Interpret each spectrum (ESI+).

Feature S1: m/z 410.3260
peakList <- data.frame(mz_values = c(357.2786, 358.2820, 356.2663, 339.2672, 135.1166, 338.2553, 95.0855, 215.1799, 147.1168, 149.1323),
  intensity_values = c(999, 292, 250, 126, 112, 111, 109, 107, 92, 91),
  ann = c("C24H37O2+ (loss of 2 H2O + NH3)", NA, NA, "C24H35O+ (loss of H9NO3)", "C10H15+", NA, "C7H11+", "C16H23+ (loss of C8H21NO4)", "C11H15+", "C11H17+"))
Call: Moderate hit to Deoxycholic acid, CC(CCC(=O)O)C1CCC2C3CCC4CC(O)CCC4(C)C3CC(O)C12C; C24H40O4 as [M+NH4]+. The formula is firmer than the structure. Could also be ChenoDeoxyCholic acid (CC(CCC(=O)O)C1CCC2C3C(O)CC4CC(O)CCC4(C)C3CCC12C). Belongs to Lipids and lipid-like molecules / Steroids and steroid derivatives. tR 4.9 min.

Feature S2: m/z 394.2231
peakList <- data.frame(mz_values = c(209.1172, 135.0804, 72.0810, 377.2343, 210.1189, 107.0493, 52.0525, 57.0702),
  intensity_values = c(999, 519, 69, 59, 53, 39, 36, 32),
  ann = c("C12H17O3+ from *C(C)(C)c1ccc(OCC(O)CO)cc1", "C9H11O+", NA, NA, NA, NA, NA, NA))
Call: Bisphenol A bis(2,3-dihydroxypropyl) ether, CC(C)(c1ccc(OCC(O)CO)cc1)c1ccc(OCC(O)CO)cc1; C21H28O6, [M+NH4]+. No standard was run. tR 3.4 min.
Ranked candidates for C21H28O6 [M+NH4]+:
  Bisphenol A bis(2,3-dihydroxypropyl) ether, CC(C)(c1ccc(OCC(O)CO)cc1)c1ccc(OCC(O)CO)cc1 (92%)
  none of these (8%)

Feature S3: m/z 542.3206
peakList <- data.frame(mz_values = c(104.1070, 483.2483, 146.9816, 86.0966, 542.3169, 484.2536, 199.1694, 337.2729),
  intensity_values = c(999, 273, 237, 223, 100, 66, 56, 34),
  ann = c("C5H14NO+", "C23H41NaO7P+ (loss of C3H9N)", "C2H5NaO4P+", "C5H12N+", "C26H50NNaO7P+ (precursor)", NA, "C12H23O2+", NA))
Call: Likely formula C26H50NO7P ([M+Na]+, ion C26H50NNaO7P+). tR 5.0 min.

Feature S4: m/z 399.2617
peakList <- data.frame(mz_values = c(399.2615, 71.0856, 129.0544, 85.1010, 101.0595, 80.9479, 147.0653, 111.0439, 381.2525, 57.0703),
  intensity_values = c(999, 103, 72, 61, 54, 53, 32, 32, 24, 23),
  ann = c("C22H36N2NaO3+ (precursor)", "C5H11+", "C6H9O3+", "C6H13+", "C5H9O2+", NA, NA, "C6H7O2+", "C22H34N2NaO2+ (loss of H2O)", "C4H9+"))
Call: Composition C22H36N2NaO3+; not identified further. This ion alone may not settle the call. tR 3.7 min.

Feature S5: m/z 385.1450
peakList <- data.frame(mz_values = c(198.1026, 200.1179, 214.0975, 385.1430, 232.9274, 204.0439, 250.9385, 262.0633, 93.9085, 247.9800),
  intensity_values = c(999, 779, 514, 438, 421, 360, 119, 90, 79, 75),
  ann = c(NA, "C12H14N3+ (loss of C6H7N3O2S)", "C12H12N3O+ (loss of C6H9N3OS)", "C18H21N6O2S+ (precursor)", NA, NA, NA, NA, NA, NA))
Call: Likely formula C18H20N6O2S ([M+H]+, ion C18H21N6O2S+). Likely class: Benzene and substituted derivatives. tR 3.6 min.
Ranked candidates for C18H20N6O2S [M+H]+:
  Cc1cc(C)nc(Nc2ccc(S(=O)(=O)Nc3nc(C)cc(C)n3)cc2)n1 (in silico) (23%)
  none of these (77%)

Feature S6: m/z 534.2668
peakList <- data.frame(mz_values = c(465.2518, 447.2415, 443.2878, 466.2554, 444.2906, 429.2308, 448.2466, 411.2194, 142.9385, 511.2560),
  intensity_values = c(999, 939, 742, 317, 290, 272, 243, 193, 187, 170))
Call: Not annotated. tR 3.9 min.

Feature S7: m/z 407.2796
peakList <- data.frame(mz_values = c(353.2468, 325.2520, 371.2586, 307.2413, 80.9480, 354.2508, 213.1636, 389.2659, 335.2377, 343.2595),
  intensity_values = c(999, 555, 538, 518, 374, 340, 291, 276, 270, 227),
  ann = c("C24H33O2+ (loss of 3 H2O)", "C23H33O+ (loss of CH6O4)", "C24H35O3+ (loss of 2 H2O)", "C23H31+ (loss of CH8O5)", NA, NA, "C16H21+ (loss of C8H18O5)", NA, "C24H31O+ (loss of H8O4)", NA))
Call: Likely formula C24H38O5 ([M+H]+, ion C24H39O5+). Likely class: Steroids and steroid derivatives. tR 3.4 min.
Ranked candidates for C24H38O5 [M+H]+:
  3-alpha-7-beta-12-keto, CC(CCC(=O)O)C1CCC2C3C(O)CC4CC(O)CCC4(C)C3CC(=O)C12C (13%)
  CC(CCC(=O)O)C1CCC2C3CCC4CC(O)CCC4(C)C3C(O)C(=O)C12C (11%)
  3alpha,9alpha-Dihydroxy-11-oxo-5beta-cholan-24-oic Acid, CC(CCC(=O)O)C1CCC2C3CCC4CC(O)CCC4(C)C3(O)C(=O)CC12C (5%)
  CC(CCC(=O)O)C1CC(=O)C2C3CCC4CC(O)CCC4(C)C3CC(O)C12C (3%)
  none of these (68%)

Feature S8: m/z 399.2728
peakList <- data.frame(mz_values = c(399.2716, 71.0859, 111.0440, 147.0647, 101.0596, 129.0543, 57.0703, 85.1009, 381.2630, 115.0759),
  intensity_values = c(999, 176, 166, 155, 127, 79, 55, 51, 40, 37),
  ann = c("C22H39O6+ (precursor)", "C5H11+", "C6H7O2+", "C6H11O4+", "C5H9O2+", "C6H9O3+", "C4H9+", "C6H13+", "C22H37O5+ (loss of H2O)", "C6H11O2+"))
Call: Best formula C22H38O6 as [M+H]+; not identified further. tR 3.0 min.

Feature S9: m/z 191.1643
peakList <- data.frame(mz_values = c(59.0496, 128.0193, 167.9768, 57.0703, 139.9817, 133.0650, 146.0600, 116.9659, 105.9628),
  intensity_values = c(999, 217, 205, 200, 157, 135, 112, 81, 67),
  ann = c("C3H7O+ (loss of C7H16O2)", NA, NA, "C4H9+ (loss of C6H14O3)", NA, NA, NA, NA, NA))
Call: Likely formula C10H22O3 ([M+H]+, ion C10H23O3+). Likely class: Organooxygen compounds. tR 3.5 min.
Ranked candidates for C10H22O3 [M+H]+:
  1-(1-butoxypropan-2-yloxy)propan-2-ol, CCCCOCC(C)OCC(C)O (21%)
  3-(3-butoxypropoxy)propan-1-ol, CCCCOCCCOCCCO (in silico) (5%)
  2-(2-butoxypropoxy)propan-1-ol, CCCCOC(C)COC(C)CO (4%)
  none of these (70%)

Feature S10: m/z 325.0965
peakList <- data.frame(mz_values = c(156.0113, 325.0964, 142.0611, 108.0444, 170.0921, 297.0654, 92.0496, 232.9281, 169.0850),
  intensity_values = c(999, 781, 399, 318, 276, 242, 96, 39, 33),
  ann = c("C6H6NO2S+ (loss of C7H11N3O2)", "C13H17N4O4S+ (precursor)", "C5H8N3O2+ (loss of C8H9NO2S)", "C6H6NO+", "C7H12N3O2+ (loss of C6H5NO2S)", "C11H13N4O4S+ (loss of C2H4)", "C6H6N+", NA, NA))
Call: Likely formula C13H16N4O4S ([M+H]+, ion C13H17N4O4S+). Likely class: Benzene and substituted derivatives. tR 3.5 min.
Ranked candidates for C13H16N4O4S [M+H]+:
  CCOc1nc(NS(=O)(=O)c2ccc(N)cc2)cc(OC)n1 (in silico) (9%)
  CCOc1cc(NS(=O)(=O)c2ccc(N)cc2)nc(OC)n1 (in silico) (5%)
  CCOc1cc(OC)nc(NS(=O)(=O)c2ccc(N)cc2)n1 (in silico) (3%)
  none of these (83%)

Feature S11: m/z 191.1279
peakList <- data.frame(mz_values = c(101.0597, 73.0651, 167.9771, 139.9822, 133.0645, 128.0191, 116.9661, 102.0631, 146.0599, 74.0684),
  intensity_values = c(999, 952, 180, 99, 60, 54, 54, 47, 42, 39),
  ann = c("C5H9O2+ (loss of C4H10O2)", "C4H9O+ (loss of C5H10O3)", NA, NA, NA, NA, NA, NA, NA, NA))
Call: Likely formula C9H18O4 ([M+H]+, ion C9H19O4+). tR 2.8 min.
Ranked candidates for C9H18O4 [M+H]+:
  1-(1-methoxypropan-2-yloxy)propan-2-yl acetate, COCC(C)OCC(C)OC(C)=O (35%)
  none of these (65%)

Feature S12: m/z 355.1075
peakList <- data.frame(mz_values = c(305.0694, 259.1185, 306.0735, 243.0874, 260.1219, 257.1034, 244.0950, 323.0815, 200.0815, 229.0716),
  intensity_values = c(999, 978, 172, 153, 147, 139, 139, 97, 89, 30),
  ann = c("C13H13N4O3S+ (loss of CH6O2)", "C13H15N4O2+ (loss of CH4O3S)", NA, "C12H11N4O2+ (loss of C2H8O3S)", NA, "C13H13N4O2+ (loss of CH6O3S)", "C12H12N4O2+•", "C13H15N4O4S+ (loss of CH4O)", "C11H10N3O+ (loss of C3H9NO4S)", NA))
Call: Likely formula C14H18N4O5S ([M+H]+, ion C14H19N4O5S+). tR 3.5 min.

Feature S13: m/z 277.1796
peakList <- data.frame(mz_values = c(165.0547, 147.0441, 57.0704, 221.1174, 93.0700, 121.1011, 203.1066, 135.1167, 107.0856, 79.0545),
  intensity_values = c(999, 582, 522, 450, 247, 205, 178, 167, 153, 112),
  ann = c("C9H9O3+ (loss of C8H16)", "C9H7O2+ (loss of C8H18O)", "C4H9+", "C13H17O3+ (loss of C4H8)", "C7H9+ (loss of C10H16O3)", "C9H13+ (loss of C8H12O3)", "C13H15O2+ (loss of C4H10O)", "C10H15+ (loss of C7H10O3)", "C8H11+ (loss of C9H14O3)", "C6H7+ (loss of C11H18O3)"))
Call: Composition C17H25O3+; not identified further. tR 5.1 min.

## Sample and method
Species: Mus musculus
MS platform: Q Exactive
Study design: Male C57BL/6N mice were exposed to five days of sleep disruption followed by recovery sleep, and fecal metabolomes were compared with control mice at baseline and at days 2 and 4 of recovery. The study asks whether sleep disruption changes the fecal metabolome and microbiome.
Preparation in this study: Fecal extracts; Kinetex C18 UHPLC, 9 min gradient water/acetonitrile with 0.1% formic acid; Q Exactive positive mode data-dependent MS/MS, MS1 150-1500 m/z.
Material: feces
Method: C18 UHPLC, Q Exactive, positive mode
Strain: C57BL/6N
Study: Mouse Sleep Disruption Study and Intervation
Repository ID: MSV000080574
